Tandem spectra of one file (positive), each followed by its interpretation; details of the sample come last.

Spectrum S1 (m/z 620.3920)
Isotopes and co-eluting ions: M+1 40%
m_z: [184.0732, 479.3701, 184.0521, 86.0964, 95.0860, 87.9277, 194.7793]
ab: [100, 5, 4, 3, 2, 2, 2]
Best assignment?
Composition C31H59NO9P+; not identified further. Class: Glycerophospholipids. Estimated probability 0.96. tR 232 s. Collision energy 30.
Peak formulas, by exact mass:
- 184.0732 C5H15NO4P+

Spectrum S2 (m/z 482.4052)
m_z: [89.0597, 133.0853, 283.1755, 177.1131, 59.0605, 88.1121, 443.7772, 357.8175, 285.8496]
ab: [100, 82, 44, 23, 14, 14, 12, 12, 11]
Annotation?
C25H56NO7+; most likely C25H52O7 as [M+NH4]+. No structure assigned. Class: Organooxygen compounds. Estimated probability 0.92. tR 230 s. Collision energy 30.
Peak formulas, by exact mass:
- 283.1755 C12H27O7+ (C13H29N lost)
Chance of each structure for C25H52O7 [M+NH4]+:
- 0.28 CCCCCCCCCCCCCOCCOCCOCCOCCOCCOCCO
- 0.06 CCCCCCCCCCCC(C)OCCOCCOCCOCCOCCOCCO (in silico)
- 0.66 something else

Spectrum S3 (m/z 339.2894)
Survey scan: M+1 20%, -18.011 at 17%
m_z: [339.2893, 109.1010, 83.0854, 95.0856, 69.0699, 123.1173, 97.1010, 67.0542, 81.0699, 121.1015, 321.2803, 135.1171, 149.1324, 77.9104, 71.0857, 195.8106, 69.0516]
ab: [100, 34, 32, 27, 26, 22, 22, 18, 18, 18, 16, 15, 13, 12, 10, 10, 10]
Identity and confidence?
Composition C21H39O3+; not identified further. May be an in-source fragment. Estimated probability 1.00. tR 225 s. Collision energy 30.
Peak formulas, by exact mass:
- 339.2893 C21H39O3+ (precursor)
- 149.1324 C11H17+ (C10H22O3 lost)
- 135.1171 C10H15+
- 123.1173 C9H15+
- 121.1015 C9H13+
- 109.1010 C8H13+
- 97.1010 C7H13+
- 95.0856 C7H11+
- 83.0854 C6H11+
- 81.0699 C6H9+
- 71.0857 C5H11+
- 69.0699 C5H9+
- 67.0542 C5H7+

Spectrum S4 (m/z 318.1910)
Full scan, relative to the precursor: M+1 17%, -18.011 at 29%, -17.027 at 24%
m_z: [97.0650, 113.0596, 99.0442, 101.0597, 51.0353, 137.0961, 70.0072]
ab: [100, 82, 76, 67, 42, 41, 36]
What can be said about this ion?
Tentative composition C15H28NO6+. Estimated probability 0.74. tR 228 s. Collision energy 30.
Peak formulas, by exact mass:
- 137.0961 C9H13O+ (C6H15NO5 lost)
- 113.0596 C6H9O2+
- 101.0597 C5H9O2+
- 99.0442 C5H7O2+
- 97.0650 C6H9O+

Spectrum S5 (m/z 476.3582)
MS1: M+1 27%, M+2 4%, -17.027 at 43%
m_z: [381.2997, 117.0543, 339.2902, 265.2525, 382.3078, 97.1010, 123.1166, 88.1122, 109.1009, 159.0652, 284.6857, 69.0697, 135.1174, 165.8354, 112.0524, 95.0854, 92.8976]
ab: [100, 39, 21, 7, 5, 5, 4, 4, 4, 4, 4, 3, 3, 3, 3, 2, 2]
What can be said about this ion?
C25H50NO7+; most likely C25H46O7 as [M+NH4]+. No structure assigned. Estimated probability 0.98. tR 221 s. Collision energy 30.
Peak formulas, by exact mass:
- 381.2997 C23H41O4+ (C2H9NO3 lost)
- 265.2525 C18H33O+
- 123.1166 C9H15+
- 117.0543 C5H9O3+
- 97.1010 C7H13+
Chance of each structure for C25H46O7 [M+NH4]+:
- 0.09 CCCCCCCCCCCCCCCC(CC(=O)OC(CO)COC(C)=O)OC(C)=O
- 0.91 something else

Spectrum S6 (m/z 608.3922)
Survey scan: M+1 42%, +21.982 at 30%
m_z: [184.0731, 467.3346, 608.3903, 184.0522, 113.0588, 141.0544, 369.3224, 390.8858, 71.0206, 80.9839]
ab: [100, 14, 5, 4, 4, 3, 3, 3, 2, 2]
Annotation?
Composition C30H59NO9P+; not identified further. Class: Glycerophospholipids. Estimated probability 0.96. tR 231 s. Collision energy 30.
Peak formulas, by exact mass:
- 608.3903 C30H59NO9P+ (precursor)
- 467.3346 C27H47O6+ (C3H12NO3P lost)
- 184.0731 C5H15NO4P+

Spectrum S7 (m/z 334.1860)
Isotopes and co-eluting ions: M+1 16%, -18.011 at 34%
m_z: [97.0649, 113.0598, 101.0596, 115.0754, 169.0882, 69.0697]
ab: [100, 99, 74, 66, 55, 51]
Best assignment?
Composition C15H28NO7+; not identified further. Estimated probability 0.97. tR 227 s. Collision energy 30.
Peak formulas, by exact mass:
- 169.0882 C12H11N+•
- 115.0754 C6H11O2+
- 113.0598 C6H9O2+
- 101.0596 C5H9O2+
- 97.0649 C6H9O+
- 69.0697 C5H9+

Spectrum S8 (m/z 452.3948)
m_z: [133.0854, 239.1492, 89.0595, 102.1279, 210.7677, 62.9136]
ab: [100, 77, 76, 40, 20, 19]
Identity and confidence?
Composition C24H54NO6+; not identified further. Class: Organooxygen compounds. Estimated probability 0.99. tR 223 s. Collision energy 30.
Peak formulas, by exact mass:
- 239.1492 C10H23O6+

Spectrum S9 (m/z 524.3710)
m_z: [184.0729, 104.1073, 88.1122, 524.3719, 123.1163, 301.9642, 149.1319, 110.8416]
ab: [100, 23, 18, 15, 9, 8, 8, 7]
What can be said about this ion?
Composition C26H55NO7P+; not identified further. Class: Glycerophospholipids. Estimated probability 1.00. tR 233 s. Collision energy 30.
Peak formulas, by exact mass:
- 524.3719 C26H55NO7P+ (precursor)
- 184.0729 C5H15NO4P+
- 149.1319 C11H17+
- 123.1163 C9H15+
- 104.1073 C5H14NO+
- 88.1122 C5H14N+

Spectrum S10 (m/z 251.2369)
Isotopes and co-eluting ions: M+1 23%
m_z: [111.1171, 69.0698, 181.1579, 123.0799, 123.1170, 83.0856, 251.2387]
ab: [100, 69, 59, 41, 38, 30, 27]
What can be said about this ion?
Composition C17H31O+; not identified further. Estimated probability 0.96. tR 230 s. Collision energy 30.
Peak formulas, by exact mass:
- 251.2387 C17H31O+ (precursor)
- 181.1579 C12H21O+ (C5H10 lost)
- 123.1170 C9H15+ (C8H16O lost)
- 123.0799 C8H11O+ (C9H20 lost)
- 111.1171 C8H15+ (C9H16O lost)
- 83.0856 C6H11+ (C11H20O lost)
- 69.0698 C5H9+ (C12H22O lost)

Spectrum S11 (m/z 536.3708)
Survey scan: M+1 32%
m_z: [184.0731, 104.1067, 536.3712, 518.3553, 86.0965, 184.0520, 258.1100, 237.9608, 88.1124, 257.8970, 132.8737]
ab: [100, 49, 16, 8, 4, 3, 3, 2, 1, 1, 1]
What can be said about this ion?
[M+H]+ of LPC 19:1, C27H54NO7P (rule-based lipid annotation). tR 223 s. Collision energy 30.
Peak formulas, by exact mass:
- 536.3712 C27H55NO7P+ (precursor)
- 184.0731 C5H15NO4P+
- 104.1067 C5H14NO+

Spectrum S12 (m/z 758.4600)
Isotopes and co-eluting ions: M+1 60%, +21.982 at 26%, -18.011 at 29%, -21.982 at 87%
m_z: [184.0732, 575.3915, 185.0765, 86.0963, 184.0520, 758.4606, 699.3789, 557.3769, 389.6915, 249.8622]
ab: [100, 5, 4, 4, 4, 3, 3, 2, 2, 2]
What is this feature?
Not annotated. tR 224 s. Collision energy 30.

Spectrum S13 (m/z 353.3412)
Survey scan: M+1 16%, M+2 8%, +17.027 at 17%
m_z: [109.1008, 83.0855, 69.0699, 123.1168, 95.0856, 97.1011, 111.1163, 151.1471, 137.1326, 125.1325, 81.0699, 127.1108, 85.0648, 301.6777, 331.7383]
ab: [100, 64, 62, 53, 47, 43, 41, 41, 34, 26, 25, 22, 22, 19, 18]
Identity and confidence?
C23H45O2+; most likely C23H44O2 as [M+H]+. No structure assigned. Estimated probability 0.85. tR 230 s. Collision energy 30.
Peak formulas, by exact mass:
- 151.1471 C11H19+
- 137.1326 C10H17+
- 127.1108 C8H15O+
- 125.1325 C9H17+
- 123.1168 C9H15+
- 111.1163 C8H15+
- 109.1008 C8H13+
- 97.1011 C7H13+
- 95.0856 C7H11+
- 85.0648 C5H9O+
- 83.0855 C6H11+
- 81.0699 C6H9+
- 69.0699 C5H9+

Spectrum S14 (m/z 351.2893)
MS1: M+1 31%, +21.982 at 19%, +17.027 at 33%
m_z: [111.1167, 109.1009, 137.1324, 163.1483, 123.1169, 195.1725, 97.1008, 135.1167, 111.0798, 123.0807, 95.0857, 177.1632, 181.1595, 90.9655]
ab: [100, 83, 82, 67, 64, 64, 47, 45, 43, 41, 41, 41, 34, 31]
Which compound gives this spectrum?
Composition C22H39O3+; not identified further. Estimated probability 1.00. tR 228 s. Collision energy 30.
Peak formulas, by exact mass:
- 177.1632 C13H21+ (C9H18O3 lost)
- 163.1483 C12H19+ (C10H20O3 lost)
- 137.1324 C10H17+
- 135.1167 C10H15+
- 123.1169 C9H15+
- 123.0807 C8H11O+
- 111.1167 C8H15+
- 111.0798 C7H11O+
- 109.1009 C8H13+
- 97.1008 C7H13+
- 95.0857 C7H11+

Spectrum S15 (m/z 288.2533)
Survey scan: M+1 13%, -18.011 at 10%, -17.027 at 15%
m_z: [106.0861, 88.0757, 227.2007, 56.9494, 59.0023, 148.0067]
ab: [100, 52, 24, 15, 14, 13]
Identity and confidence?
[M+H]+ of C16H33NO3: Lauryl diethanolamide, CCCCCCCCCCCC(=O)N(CCO)CCO, or an isomer much like it. Class: Fatty Acyls. Estimated probability 0.97. tR 234 s. Collision energy 30.
Peak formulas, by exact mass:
- 227.2007 C14H27O2+ (C2H7NO lost)
- 106.0861 C4H12NO2+ (C12H22O lost)
- 88.0757 C4H10NO+
Chance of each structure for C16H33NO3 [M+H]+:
- 0.16 Lauryl diethanolamide, CCCCCCCCCCCC(=O)N(CCO)CCO
- 0.84 something else

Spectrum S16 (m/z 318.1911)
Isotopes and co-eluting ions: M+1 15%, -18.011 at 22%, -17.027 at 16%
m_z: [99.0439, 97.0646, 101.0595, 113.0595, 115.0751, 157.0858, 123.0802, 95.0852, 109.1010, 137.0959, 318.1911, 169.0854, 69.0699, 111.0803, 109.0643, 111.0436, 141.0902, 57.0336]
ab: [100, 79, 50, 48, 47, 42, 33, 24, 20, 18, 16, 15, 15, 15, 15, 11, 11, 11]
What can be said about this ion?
Composition C15H28NO6+; not identified further. Estimated probability 0.97. tR 234 s. Collision energy 30.
Peak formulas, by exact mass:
- 318.1911 C15H28NO6+ (precursor)
- 169.0854 C9H13O3+ (C6H15NO3 lost)
- 157.0858 C8H13O3+ (C7H15NO3 lost)
- 141.0902 C8H13O2+ (C7H15NO4 lost)
- 137.0959 C9H13O+ (C6H15NO5 lost)
- 123.0802 C8H11O+ (C7H17NO5 lost)
- 115.0751 C6H11O2+
- 113.0595 C6H9O2+
- 111.0803 C7H11O+
- 111.0436 C6H7O2+
- 109.1010 C8H13+
- 109.0643 C7H9O+
- 101.0595 C5H9O2+
- 99.0439 C5H7O2+
- 97.0646 C6H9O+
- 95.0852 C7H11+
- 69.0699 C5H9+
- 57.0336 C3H5O+

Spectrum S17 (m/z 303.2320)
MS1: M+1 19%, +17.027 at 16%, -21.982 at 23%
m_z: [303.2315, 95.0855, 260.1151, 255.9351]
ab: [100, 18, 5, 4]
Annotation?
Composition C20H31O2+; not identified further. Estimated probability 0.93. tR 225 s. Collision energy 30.
Peak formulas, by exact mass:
- 303.2315 C20H31O2+ (precursor)
- 95.0855 C7H11+

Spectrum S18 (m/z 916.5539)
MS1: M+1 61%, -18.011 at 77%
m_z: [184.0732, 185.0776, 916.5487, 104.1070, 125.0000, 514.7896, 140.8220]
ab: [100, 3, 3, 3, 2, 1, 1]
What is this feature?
Unassigned. tR 225 s. Collision energy 30.

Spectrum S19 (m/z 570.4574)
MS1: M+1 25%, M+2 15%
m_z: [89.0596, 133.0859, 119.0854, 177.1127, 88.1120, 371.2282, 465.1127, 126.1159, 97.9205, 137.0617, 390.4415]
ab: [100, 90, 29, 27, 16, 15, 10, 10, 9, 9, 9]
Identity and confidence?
C29H64NO9+; most likely C29H60O9 as [M+NH4]+. No structure assigned. Class: Organooxygen compounds. Estimated probability 0.92. tR 226 s. Collision energy 30.
Peak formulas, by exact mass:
- 177.1127 C8H17O4+
- 133.0859 C6H13O3+
- 119.0854 C9H11+
- 89.0596 C4H9O2+
Chance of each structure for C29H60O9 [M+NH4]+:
- 0.26 CCCCCCCCCCCC(C)OCCOCCOCCOCCOCCOCCOCCOCCO
- 0.14 CCCCCCCCCCCCCOCCOCCOCCOCCOCCOCCOCCOCCO
- 0.04 CCCCCCCCCCC(CC)OCCOCCOCCOCCOCCOCCOCCOCCO (in silico)
- 0.03 CCCCCCC(CCCCCC)OCCOCCOCCOCCOCCOCCOCCOCCO (in silico)
- 0.53 something else

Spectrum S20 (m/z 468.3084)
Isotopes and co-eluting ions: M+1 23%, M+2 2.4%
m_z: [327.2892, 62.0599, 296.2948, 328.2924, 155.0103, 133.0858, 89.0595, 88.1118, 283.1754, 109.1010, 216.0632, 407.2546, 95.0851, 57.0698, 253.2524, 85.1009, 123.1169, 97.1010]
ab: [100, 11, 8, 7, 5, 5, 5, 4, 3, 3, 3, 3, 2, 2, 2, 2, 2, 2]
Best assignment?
Level 3: LPE 17:0 | C22H46NO7P | [M+H]+. The spectrum gives chain length, not branching or attachment site. tR 225 s. Collision energy 30.
Peak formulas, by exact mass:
- 327.2892 C20H39O3+ (C2H8NO4P lost)
- 296.2948 C19H38NO+ (C3H9O6P lost)
- 155.0103 C3H8O5P+
- 133.0858 C6H13O3+
- 89.0595 C4H9O2+
- 88.1118 C5H14N+
- 62.0599 C2H8NO+

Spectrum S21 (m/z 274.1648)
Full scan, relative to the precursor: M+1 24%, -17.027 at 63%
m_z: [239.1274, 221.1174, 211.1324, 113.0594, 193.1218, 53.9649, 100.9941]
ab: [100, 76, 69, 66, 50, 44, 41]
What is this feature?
C13H24NO5+; most likely C13H20O5 as [M+NH4]+. No structure assigned. Estimated probability 0.96. tR 224 s. Collision energy 30.
Peak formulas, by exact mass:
- 239.1274 C13H19O4+ (H2O + NH3 lost)
- 221.1174 C13H17O3+ (2 H2O + NH3 lost)
- 211.1324 C12H19O3+ (CH5NO2 lost)
- 193.1218 C12H17O2+ (CH7NO3 lost)
- 113.0594 C6H9O2+ (C7H15NO3 lost)

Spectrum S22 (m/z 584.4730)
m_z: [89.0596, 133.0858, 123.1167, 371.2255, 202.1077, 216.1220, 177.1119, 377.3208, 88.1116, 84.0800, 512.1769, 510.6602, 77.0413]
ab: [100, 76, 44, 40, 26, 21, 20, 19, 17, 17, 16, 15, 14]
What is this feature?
Composition C30H66NO9+; not identified further. Class: Organooxygen compounds. Estimated probability 0.97. tR 225 s. Collision energy 30.
Peak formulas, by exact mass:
- 216.1220 C10H18NO4+
- 202.1077 C9H16NO4+
- 177.1119 C8H17O4+
- 133.0858 C6H13O3+
- 123.1167 C9H15+
- 89.0596 C4H9O2+

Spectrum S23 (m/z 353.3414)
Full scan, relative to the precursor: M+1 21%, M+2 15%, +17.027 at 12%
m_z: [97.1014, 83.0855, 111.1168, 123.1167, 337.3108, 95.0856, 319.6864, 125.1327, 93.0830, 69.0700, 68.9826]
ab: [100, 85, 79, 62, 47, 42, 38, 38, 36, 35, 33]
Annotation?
C23H45O2+; most likely C23H44O2 as [M+H]+. No structure assigned. Estimated probability 0.91. tR 233 s. Collision energy 30.
Peak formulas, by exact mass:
- 125.1327 C9H17+
- 123.1167 C9H15+
- 111.1168 C8H15+
- 97.1014 C7H13+
- 95.0856 C7H11+
- 83.0855 C6H11+
- 69.0700 C5H9+
Chance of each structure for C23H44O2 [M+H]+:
- 0.07 [(E)-3,5,7,16-tetramethylheptadec-2-enyl] acetate, CC(=O)OCC=C(C)CC(C)CC(C)CCCCCCCCC(C)C
- 0.05 CCCCCCCCC=CCCCCCCCCCCCOC(C)=O (in silico)
- 0.03 tricosane-2,21-dione, CCC(=O)CCCCCCCCCCCCCCCCCCC(C)=O
- 0.85 something else

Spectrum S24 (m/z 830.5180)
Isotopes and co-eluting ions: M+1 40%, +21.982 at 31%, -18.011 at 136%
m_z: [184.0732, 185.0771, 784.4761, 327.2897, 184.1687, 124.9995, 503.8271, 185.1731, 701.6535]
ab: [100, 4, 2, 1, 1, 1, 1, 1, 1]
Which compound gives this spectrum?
No annotation. tR 220 s. Collision energy 30.

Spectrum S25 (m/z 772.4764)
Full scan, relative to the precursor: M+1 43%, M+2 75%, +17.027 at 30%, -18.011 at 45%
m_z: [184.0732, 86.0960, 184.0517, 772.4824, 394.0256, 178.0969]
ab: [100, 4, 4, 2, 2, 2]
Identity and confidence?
No annotation. tR 226 s. Collision energy 30.

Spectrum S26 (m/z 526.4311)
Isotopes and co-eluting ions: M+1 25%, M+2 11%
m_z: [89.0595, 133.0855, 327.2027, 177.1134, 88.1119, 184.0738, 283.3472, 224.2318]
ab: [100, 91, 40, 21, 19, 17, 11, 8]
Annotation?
C27H60NO8+; most likely C27H56O8 as [M+NH4]+. No structure assigned. Class: Organooxygen compounds. Estimated probability 0.96. tR 230 s. Collision energy 30.
Chance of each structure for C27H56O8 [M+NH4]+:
- 0.19 CCCCCCCCCCCCCOCCOCCOCCOCCOCCOCCOCCO
- 0.10 CCCCCCCCCCCC(C)OCCOCCOCCOCCOCCOCCOCCO (in silico)
- 0.71 something else

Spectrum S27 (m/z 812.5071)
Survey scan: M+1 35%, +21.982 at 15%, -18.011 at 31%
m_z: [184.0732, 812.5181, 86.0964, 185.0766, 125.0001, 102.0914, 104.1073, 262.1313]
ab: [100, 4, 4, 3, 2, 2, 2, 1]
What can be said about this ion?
No annotation. tR 221 s. Collision energy 30.

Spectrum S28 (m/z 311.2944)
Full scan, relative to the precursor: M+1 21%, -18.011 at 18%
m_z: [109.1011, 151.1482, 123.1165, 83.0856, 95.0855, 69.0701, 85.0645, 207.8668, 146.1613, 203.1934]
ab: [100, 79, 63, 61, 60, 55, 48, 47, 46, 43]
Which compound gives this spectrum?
Tentative composition C20H39O2+. Estimated probability 0.61. tR 234 s. Collision energy 30.
Peak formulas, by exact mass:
- 151.1482 C11H19+ (C9H20O2 lost)
- 123.1165 C9H15+ (C11H24O2 lost)
- 109.1011 C8H13+
- 95.0855 C7H11+
- 85.0645 C5H9O+
- 83.0856 C6H11+
- 69.0701 C5H9+

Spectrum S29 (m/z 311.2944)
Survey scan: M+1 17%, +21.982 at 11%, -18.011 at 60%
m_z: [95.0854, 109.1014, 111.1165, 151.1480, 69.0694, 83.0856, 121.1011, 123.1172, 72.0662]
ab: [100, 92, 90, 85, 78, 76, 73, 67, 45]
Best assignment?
Composition C20H39O2+; not identified further. Estimated probability 1.00. tR 228 s. Collision energy 30.
Peak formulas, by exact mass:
- 151.1480 C11H19+ (C9H20O2 lost)
- 123.1172 C9H15+ (C11H24O2 lost)
- 121.1011 C9H13+ (C11H26O2 lost)
- 111.1165 C8H15+
- 109.1014 C8H13+
- 95.0854 C7H11+
- 83.0856 C6H11+
- 69.0694 C5H9+

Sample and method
Organism: Caenorhabditis elegans
MS platform: Thermo Orbitrap ID-X Tribrid
Material: whole worms (day 1 adults)
Method: positive mode lipidomics, C18
Time: day 1 adult
Genotype: osm-8(dr170) mutant
Medium: NGM plates with OP50, 51 mM NaCl
Sample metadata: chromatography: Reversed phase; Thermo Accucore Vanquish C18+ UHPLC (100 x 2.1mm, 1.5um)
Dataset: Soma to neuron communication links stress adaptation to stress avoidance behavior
